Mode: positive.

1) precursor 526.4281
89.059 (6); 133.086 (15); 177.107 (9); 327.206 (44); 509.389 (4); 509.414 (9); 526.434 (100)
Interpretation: C34H55NO3, [M+H]+, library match (level 2). SMILES CC(CCC(=O)NC12CC3CC(CC(C3)C1)C2)C1CCC2C3C(O)CC4CC(O)CCC4(C)C3CCC12C. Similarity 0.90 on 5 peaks. tR 0.2 min.

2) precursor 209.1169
57.038 (8); 65.042 (3); 91.054 (30) "C7H7+"; 105.069 (12) "C8H9+"; 107.087 (56) "C8H11+"; 127.122 (4); 135.080 (100) "C9H11O+ loss of C3H6O2"; 135.101 (3); 153.062 (2); 209.120 (38) "C12H17O3+ precursor"
Interpretation: Composition C12H17O3+; not identified further. Estimated probability 1.00. tR 0.5 min.

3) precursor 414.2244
69.035 (3); 83.051 (3); 111.045 (2); 119.085 (15) "C9H11+"; 129.054 (4); 135.080 (4); 263.128 (100) "C15H19O4+"; 397.202 (60) "C24H29O5+ loss of NH3"
Interpretation: C24H32NO5+; most likely C24H28O5 as [M+NH4]+. No structure assigned. Estimated probability 0.97. tR 1.1 min.

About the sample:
Organism: Homo sapiens
Material: fasted plasma
Method: positive mode QTOF
Clinical group: healthy control
Title: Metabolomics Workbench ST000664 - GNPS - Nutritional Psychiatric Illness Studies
